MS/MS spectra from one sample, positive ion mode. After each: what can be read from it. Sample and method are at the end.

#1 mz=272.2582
272.258 Th, 100 C16H34NO2+ precursor / 87.045 Th, 14 C4H7O2+ (loss of C12H27N) / 186.221 Th, 9 C12H28N+ (loss of C4H6O2) / 237.160 Th, 8 / 223.144 Th, 6 / 172.135 Th, 4 / 168.138 Th, 3 / 216.196 Th, 3 C12H26NO2+ (loss of C4H8) / 255.171 Th, 3 / 142.159 Th, 3 C9H20N+ (loss of C7H14O2) / 155.106 Th, 3 / 241.154 Th, 3 / 140.107 Th, 2 C8H14NO+ (loss of C8H20O) / 154.123 Th, 2 / 175.114 Th, 2 / 130.159 Th, 2 C8H20N+ (loss of C8H14O2) / 109.102 Th, 2 C8H13+ (loss of C8H21NO2) / 95.086 Th, 2 C7H11+ (loss of C9H23NO2)
Annotation?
Composition C16H34NO2+; not identified further. Estimated probability 0.99. Eluted at 3.0 min.

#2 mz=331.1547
151.075 Th, 100 C9H11O2+ (loss of C10H12O3) / 137.060 Th, 81 C8H9O2+ (loss of C11H14O3) / 189.091 Th, 39 C12H13O2+ (loss of C7H10O3) / 287.127 Th, 39 C17H19O4+ (loss of C2H4O) / 213.073 Th, 38 / 227.106 Th, 36 C15H15O2+ (loss of C4H8O3) / 255.101 Th, 35 C16H15O3+ (loss of C3H8O2) / 331.157 Th, 27 C19H23O5+ precursor / 163.075 Th, 26 C10H11O2+ (loss of C9H12O3) / 167.072 Th, 25 / 149.060 Th, 23 C9H9O2+ (loss of C10H14O3) / 285.111 Th, 22 C17H17O4+ (loss of C2H6O) / 253.126 Th, 18 / 195.080 Th, 17 C14H11O+ (loss of C5H12O4) / 179.107 Th, 16 C11H15O2+ (loss of C8H8O3) / 253.090 Th, 15 / 91.055 Th, 14 C7H7+ / 152.079 Th, 13
What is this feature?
C19H23O5+; most likely C19H22O5 as [M+H]+. No structure assigned. Estimated probability 0.94. Eluted at 3.1 min.

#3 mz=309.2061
105.034 Th, 100 C7H5O+ / 99.044 Th, 38 C5H7O2+ / 149.060 Th, 38 C9H9O2+ (loss of C9H20O2) / 125.096 Th, 35 C8H13O+ (loss of C10H16O3) / 123.080 Th, 32 C8H11O+ (loss of C10H18O3) / 107.086 Th, 30 C8H11+ / 127.075 Th, 29 C7H11O2+ (loss of C11H18O2) / 127.112 Th, 29 C8H15O+ (loss of C10H14O3) / 121.101 Th, 28 C9H13+ (loss of C9H16O4) / 93.070 Th, 27 C7H9+ / 135.080 Th, 25 C9H11O+ (loss of C9H18O3) / 109.065 Th, 25 C7H9O+ / 95.086 Th, 24 C7H11+ / 291.200 Th, 23 / 119.086 Th, 22 C9H11+ (loss of C9H18O4) / 85.065 Th, 21 C5H9O+ / 99.081 Th, 20 C6H11O+ / 81.070 Th, 20 C6H9+
Best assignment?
Composition C18H29O4+; not identified further. Estimated probability 0.99. Eluted at 3.1 min.

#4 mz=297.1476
211.075 Th, 100 C14H11O2+ (loss of C5H10O) / 279.137 Th, 66 C19H19O2+ (loss of H2O) / 225.091 Th, 40 C15H13O2+ (loss of C4H8O) / 131.049 Th, 30 C9H7O+ (loss of C10H14O2) / 237.091 Th, 30 C16H13O2+ (loss of C3H8O) / 107.049 Th, 23 C7H7O+ (loss of C12H14O2) / 241.085 Th, 18 C15H13O3+ (loss of C4H8) / 212.078 Th, 17 / 280.141 Th, 17 / 199.075 Th, 14 C13H11O2+ (loss of C6H10O) / 133.065 Th, 14 C9H9O+ (loss of C10H12O2) / 132.057 Th, 13 C9H8O+• / 161.096 Th, 11 C11H13O+ (loss of C8H8O2) / 226.094 Th, 8 / 238.094 Th, 7 / 123.044 Th, 6 C7H7O2+ (loss of C12H14O) / 223.075 Th, 6 C15H11O2+ (loss of C4H10O) / 81.070 Th, 6 C6H9+
What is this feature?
Composition C19H21O3+; not identified further. Estimated probability 1.00. Eluted at 3.1 min.

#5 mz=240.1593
222.149 Th, 100 C13H20NO2+ (loss of H2O) / 154.122 Th, 68 C9H16NO+ (loss of C4H6O2) / 240.159 Th, 63 C13H22NO3+ precursor / 194.154 Th, 32 C12H20NO+ (loss of CH2O2) / 223.152 Th, 16 / 86.061 Th, 14 C4H8NO+ (loss of C9H14O2) / 87.045 Th, 14 C4H7O2+ (loss of C9H15NO) / 166.086 Th, 11 C9H12NO2+ (loss of C4H10O) / 84.045 Th, 8 C4H6NO+ (loss of C9H16O2) / 155.126 Th, 8 / 137.096 Th, 7 C9H13O+ (loss of C4H9NO2) / 109.101 Th, 7 C8H13+ (loss of C5H9NO3) / 95.086 Th, 6 C7H11+ (loss of C6H11NO3) / 93.070 Th, 5 C7H9+ (loss of C6H13NO3) / 98.060 Th, 5 C5H8NO+ (loss of C8H14O2) / 119.086 Th, 4 C9H11+ (loss of C4H11NO3) / 81.070 Th, 4 C6H9+ (loss of C7H13NO3)
What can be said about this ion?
Composition C13H22NO3+; not identified further. Estimated probability 1.00. Eluted at 3.1 min.

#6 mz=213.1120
177.091 Th, 100 C11H13O2+ (loss of 2 H2O) / 195.101 Th, 80 C11H15O3+ (loss of H2O) / 149.096 Th, 28 C10H13O+ (loss of CH2O2 + H2O) / 107.086 Th, 22 C8H11+ (loss of C3H6O4) / 131.086 Th, 20 C10H11+ (loss of CH6O4) / 178.094 Th, 15 / 213.112 Th, 15 C11H17O4+ precursor / 196.105 Th, 12 / 121.101 Th, 10 C9H13+ (loss of C2H4O4) / 167.106 Th, 10 C10H15O2+ (loss of CH2O2) / 133.101 Th, 5
Identity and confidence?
Composition C11H17O4+; not identified further. Estimated probability 1.00. Eluted at 3.1 min.

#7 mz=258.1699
155.106 Th, 100 C9H15O2+ (loss of C4H9NO2) / 86.061 Th, 45 C4H8NO+ (loss of C9H16O3) / 104.071 Th, 35 C4H10NO2+ (loss of C9H14O2) / 95.086 Th, 32 C7H11+ (loss of C6H13NO4) / 137.096 Th, 22 C9H13O+ (loss of C4H11NO3) / 240.159 Th, 17 C13H22NO3+ (loss of H2O) / 109.101 Th, 16 C8H13+ (loss of C5H11NO4) / 119.086 Th, 15 C9H11+ (loss of C4H13NO4) / 258.169 Th, 14 C13H24NO4+ precursor / 156.110 Th, 11 / 222.148 Th, 10 C13H20NO2+ (loss of 2 H2O) / 87.045 Th, 8 C4H7O2+ (loss of C9H17NO2) / 93.070 Th, 8 C7H9+ (loss of C6H15NO4) / 85.029 Th, 5 C4H5O2+ (loss of C9H19NO2) / 142.159 Th, 4 C9H20N+ (loss of C4H4O4) / 154.122 Th, 4 C9H16NO+ (loss of C4H8O3) / 241.070 Th, 4
Best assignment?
C13H24NO4+; most likely C13H23NO4 as [M+H]+. No structure assigned. Estimated probability 0.89. Eluted at 3.2 min.

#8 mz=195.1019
177.091 Th, 100 C11H13O2+ (loss of H2O) / 195.102 Th, 61 C11H15O3+ precursor / 149.096 Th, 53 C10H13O+ (loss of CH2O2) / 107.086 Th, 49 C8H11+ (loss of C3H4O3) / 131.085 Th, 35 C10H11+ (loss of CH2O2 + H2O) / 121.101 Th, 29 C9H13+ (loss of C2H2O3) / 105.034 Th, 16 C7H5O+ (loss of C4H10O2) / 178.094 Th, 15 / 79.055 Th, 9 C6H7+ (loss of C5H8O3) / 93.070 Th, 8 C7H9+ (loss of C4H6O3) / 119.086 Th, 8 C9H11+ (loss of C2H4O3) / 150.099 Th, 7 / 135.080 Th, 7 C9H11O+ (loss of C2H4O2) / 99.044 Th, 7 C5H7O2+ (loss of C6H8O) / 89.060 Th, 6 / 107.049 Th, 6 C7H7O+ (loss of C4H8O2) / 95.086 Th, 6 C7H11+ (loss of C4H4O3) / 133.101 Th, 5
Which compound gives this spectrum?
Composition C11H15O3+; not identified further. Estimated probability 1.00. Co-elutes with scan 6, which gives this ion as a fragment: possibly formed in the source. Eluted at 3.2 min.

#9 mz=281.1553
107.049 Th, 100 C7H7O+ (loss of C12H14O) / 133.065 Th, 50 C9H9O+ (loss of C10H12O) / 147.080 Th, 32 C10H11O+ (loss of C9H10O) / 187.112 Th, 31 C13H15O+ (loss of C6H6O) / 161.096 Th, 17 C11H13O+ (loss of C8H8O) / 181.049 Th, 15 / 265.143 Th, 9 / 121.065 Th, 8 C8H9O+ (loss of C11H12O) / 108.053 Th, 7 / 179.107 Th, 7 C11H15O2+ (loss of C8H6) / 133.101 Th, 7 / 134.068 Th, 6 / 281.152 Th, 5 C19H21O2+ precursor / 121.028 Th, 5 C7H5O2+ (loss of C12H16) / 263.127 Th, 5 / 188.115 Th, 5 / 207.101 Th, 4 / 99.044 Th, 4 C5H7O2+ (loss of C14H14)
What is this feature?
Composition C19H21O2+; not identified further. Estimated probability 0.98. Eluted at 3.2 min.

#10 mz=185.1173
121.101 Th, 100 C9H13+ (loss of CH2O2 + H2O) / 93.070 Th, 89 C7H9+ (loss of C3H8O3) / 81.070 Th, 74 C6H9+ (loss of C4H8O3) / 97.102 Th, 67 C7H13+ (loss of C3H4O3) / 139.112 Th, 48 C9H15O+ (loss of CH2O2) / 95.086 Th, 46 C7H11+ (loss of C3H6O3) / 97.065 Th, 44 C6H9O+ (loss of C4H8O2) / 79.055 Th, 39 C6H7+ (loss of C4H10O3) / 83.050 Th, 25 C5H7O+ (loss of C5H10O2) / 111.117 Th, 18 C8H15+ (loss of C2H2O3) / 107.086 Th, 15 C8H11+ (loss of C2H6O3) / 122.105 Th, 12 / 131.085 Th, 9 C10H11+ (loss of 3 H2O) / 94.074 Th, 8 / 149.096 Th, 7 C10H13O+ (loss of 2 H2O) / 101.060 Th, 7 C5H9O2+ (loss of C5H8O) / 98.105 Th, 6 / 140.115 Th, 6
Best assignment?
C10H17O3+; most likely C10H16O3 as [M+H]+. No structure assigned. Estimated probability 0.87. Eluted at 3.2 min.

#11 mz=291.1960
147.117 Th, 100 C11H15+ (loss of C7H12O3) / 99.044 Th, 71 C5H7O2+ (loss of C13H20O) / 135.080 Th, 49 C9H11O+ (loss of C9H16O2) / 273.189 Th, 47 / 101.060 Th, 47 C5H9O2+ (loss of C13H18O) / 133.101 Th, 45 / 137.096 Th, 44 C9H13O+ (loss of C9H14O2) / 119.086 Th, 39 C9H11+ (loss of C9H16O3) / 145.101 Th, 36 C11H13+ (loss of C7H14O3) / 291.200 Th, 35 / 109.101 Th, 34 C8H13+ (loss of C10H14O3) / 107.086 Th, 34 C8H11+ (loss of C10H16O3) / 215.143 Th, 32 C15H19O+ (loss of C3H8O2) / 105.070 Th, 30 C8H9+ (loss of C10H18O3) / 123.081 Th, 30 C8H11O+ (loss of C10H16O2) / 95.086 Th, 28 C7H11+ (loss of C11H16O3) / 109.065 Th, 27 C7H9O+ (loss of C11H18O2) / 93.071 Th, 26
Best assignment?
Composition C18H27O3+; not identified further. Estimated probability 1.00. Eluted at 3.2 min.

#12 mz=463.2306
107.049 Th, 100 C7H7O+ / 131.049 Th, 28 C9H7O+ / 173.060 Th, 28 C11H9O2+ / 187.112 Th, 26 C13H15O+ / 307.169 Th, 23 / 133.065 Th, 18 C9H9O+ / 349.180 Th, 18 C23H25O3+ (loss of C2H10O5) / 147.080 Th, 17 C10H11O+ / 173.099 Th, 16 / 189.127 Th, 13 C13H17O+ / 213.127 Th, 11 C15H17O+ / 463.237 Th, 10 C25H35O8+ precursor / 145.065 Th, 8 C10H9O+ / 108.053 Th, 8 / 373.180 Th, 8 C25H25O3+ (loss of H10O5) / 89.060 Th, 8 / 121.065 Th, 7 C8H9O+ / 171.083 Th, 7
Identity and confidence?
[M+H]+ of C25H34O8. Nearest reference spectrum 2-[1,7-bis(4-hydroxyphenyl)heptan-3-yloxy]-6-(hydroxymethyl)oxane-3,4,5-triol, OCC1OC(OC(CCCCc2ccc(O)cc2)CCc2ccc(O)cc2)C(O)C(O)C1O; the fit is partial, so an isomer is as likely. Eluted at 3.3 min.

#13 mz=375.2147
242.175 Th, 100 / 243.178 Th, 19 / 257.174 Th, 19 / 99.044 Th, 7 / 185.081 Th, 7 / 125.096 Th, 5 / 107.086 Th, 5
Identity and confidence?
No annotation. Eluted at 3.3 min.

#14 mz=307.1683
107.049 Th, 100 C7H7O+ / 131.049 Th, 82 C9H7O+ (loss of C12H16O) / 173.096 Th, 39 C12H13O+ (loss of C9H10O) / 187.112 Th, 33 C13H15O+ (loss of C8H8O) / 307.169 Th, 29 C21H23O2+ precursor / 133.065 Th, 28 C9H9O+ (loss of C12H14O) / 159.080 Th, 21 C11H11O+ (loss of C10H12O) / 213.127 Th, 17 C15H17O+ (loss of C6H6O) / 147.080 Th, 16 C10H11O+ (loss of C11H12O) / 108.053 Th, 8 / 132.052 Th, 8 / 189.127 Th, 7 C13H17O+ (loss of C8H6O) / 121.065 Th, 6 C8H9O+ (loss of C13H14O) / 174.099 Th, 6 / 91.055 Th, 5 C7H7+ / 188.115 Th, 5
Best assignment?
Composition C21H23O2+; not identified further. Estimated probability 0.98. Eluted at 3.3 min.

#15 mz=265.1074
173.060 Th, 100 C11H9O2+ (loss of C3H8O3) / 205.086 Th, 77 C12H13O3+ (loss of C2H4O2) / 217.086 Th, 56 C13H13O3+ (loss of CH4O2) / 145.065 Th, 45 C10H9O+ (loss of C4H8O4) / 190.062 Th, 25 C11H10O3+• / 203.070 Th, 16 C12H11O3+ (loss of C2H6O2) / 174.063 Th, 15 / 206.089 Th, 13 / 117.070 Th, 12 C9H9+ (loss of C5H8O5) / 218.089 Th, 10 / 235.096 Th, 7 C13H15O4+ (loss of CH2O) / 146.068 Th, 6
What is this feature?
Composition C14H17O5+; not identified further. Estimated probability 1.00. Eluted at 3.3 min.

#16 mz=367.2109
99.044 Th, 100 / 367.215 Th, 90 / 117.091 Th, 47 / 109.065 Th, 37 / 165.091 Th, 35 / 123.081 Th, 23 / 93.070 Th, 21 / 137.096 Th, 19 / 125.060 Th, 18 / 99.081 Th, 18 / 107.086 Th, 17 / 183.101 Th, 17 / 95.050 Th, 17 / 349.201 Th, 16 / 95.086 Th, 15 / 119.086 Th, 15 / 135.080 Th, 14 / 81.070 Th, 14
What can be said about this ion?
Unassigned. Eluted at 3.3 min.

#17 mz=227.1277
227.128 Th, 100 C12H19O4+ precursor / 163.112 Th, 80 C11H15O+ (loss of CH2O2 + H2O) / 135.117 Th, 51 C10H15+ (loss of C2H4O4) / 95.086 Th, 26 C7H11+ (loss of C5H8O4) / 145.101 Th, 25 C11H13+ (loss of CH6O4) / 107.086 Th, 20 C8H11+ (loss of C4H8O4) / 93.070 Th, 18 C7H9+ (loss of C5H10O4) / 181.122 Th, 17 C11H17O2+ (loss of CH2O2) / 121.101 Th, 13 C9H13+ (loss of C3H6O4) / 109.101 Th, 12 C8H13+ (loss of C4H6O4) / 81.070 Th, 12 C6H9+ (loss of C6H10O4) / 164.115 Th, 11 / 119.086 Th, 11 C9H11+ (loss of C3H8O4) / 79.055 Th, 10 C6H7+ (loss of C6H12O4) / 125.096 Th, 8 C8H13O+ (loss of C4H6O3) / 83.086 Th, 8 C6H11+ (loss of C6H8O4) / 136.120 Th, 7 / 107.049 Th, 6 C7H7O+ (loss of C5H12O3)
What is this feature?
Composition C12H19O4+; not identified further. Estimated probability 1.00. Eluted at 3.4 min.

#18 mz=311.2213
193.159 Th, 100 C13H21O+ (loss of C5H10O3) / 107.086 Th, 95 C8H11+ / 211.169 Th, 82 C13H23O2+ (loss of C5H8O2) / 125.096 Th, 80 C8H13O+ (loss of C10H18O3) / 127.112 Th, 74 C8H15O+ (loss of C10H16O3) / 175.148 Th, 58 C13H19+ (loss of C5H12O4) / 155.107 Th, 56 C9H15O2+ (loss of C9H16O2) / 211.075 Th, 53 / 123.081 Th, 51 C8H11O+ (loss of C10H20O3) / 293.211 Th, 50 C18H29O3+ (loss of H2O) / 105.070 Th, 49 C8H9+ / 189.127 Th, 48 / 109.101 Th, 42 C8H13+ / 275.200 Th, 41 C18H27O2+ (loss of 2 H2O) / 99.044 Th, 37 C5H7O2+ / 99.081 Th, 35 C6H11O+ / 93.070 Th, 34 C7H9+ / 133.101 Th, 34
Best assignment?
Composition C18H31O4+; not identified further. Estimated probability 1.00. Eluted at 3.4 min.

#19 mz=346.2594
76.040 Th, 100 C2H6NO2+ / 125.096 Th, 49 C8H13O+ / 310.237 Th, 42 C18H32NO3+ (loss of 2 H2O) / 311.227 Th, 41 / 293.210 Th, 36 C18H29O3+ (loss of 2 H2O + NH3) / 95.086 Th, 35 C7H11+ / 81.070 Th, 27 C6H9+ / 155.107 Th, 25 C9H15O2+ (loss of C9H21NO3) / 109.101 Th, 25 C8H13+ / 107.086 Th, 22 C8H11+ / 127.112 Th, 21 C8H15O+ / 275.200 Th, 21 C18H27O2+ (loss of H9NO3) / 235.205 Th, 20 C16H27O+ (loss of C2H9NO4) / 123.081 Th, 20 C8H11O+ / 141.091 Th, 19 C8H13O2+ / 93.070 Th, 18 C7H9+ / 97.065 Th, 18 C6H9O+ / 217.198 Th, 16
What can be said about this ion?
C18H36NO5+; most likely C18H35NO5 as [M+H]+. No structure assigned. Likely class: Carboxylic acids and derivatives. Estimated probability 0.95. Eluted at 3.5 min.

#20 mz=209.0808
149.060 Th, 100 C9H9O2+ (loss of C2H4O2) / 135.080 Th, 87 C9H11O+ (loss of C2H2O3) / 121.065 Th, 45 C8H9O+ (loss of C3H4O3) / 106.042 Th, 33 C7H6O+• / 177.054 Th, 28 C10H9O3+ (loss of CH4O) / 153.091 Th, 24 C9H13O2+ (loss of C2O2) / 93.034 Th, 18 C6H5O+ (loss of C5H8O3) / 93.070 Th, 18 C7H9+ (loss of C4H4O4) / 181.086 Th, 17 C10H13O3+ (loss of CO) / 105.034 Th, 16 C7H5O+ (loss of C4H8O3) / 91.055 Th, 16 C7H7+ (loss of C4H6O4) / 103.055 Th, 15 C8H7+ (loss of C3H6O4) / 125.060 Th, 15 C7H9O2+ (loss of C4H4O2) / 209.080 Th, 14 C11H13O4+ precursor / 95.050 Th, 12 C6H7O+ (loss of C5H6O3) / 150.063 Th, 11 / 99.044 Th, 11 C5H7O2+ (loss of C6H6O2) / 133.101 Th, 10
Identity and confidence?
Composition C11H13O4+; not identified further. Estimated probability 1.00. Eluted at 3.5 min.

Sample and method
Source given for the study: environmental samples
MS platform: Q Exactive
Study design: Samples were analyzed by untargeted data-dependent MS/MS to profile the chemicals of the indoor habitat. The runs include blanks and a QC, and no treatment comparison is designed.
Extract: 50% ethanol swab
Setting: roommates apartment
Material: surface swab
Dataset: MS Human Habitat Group 4
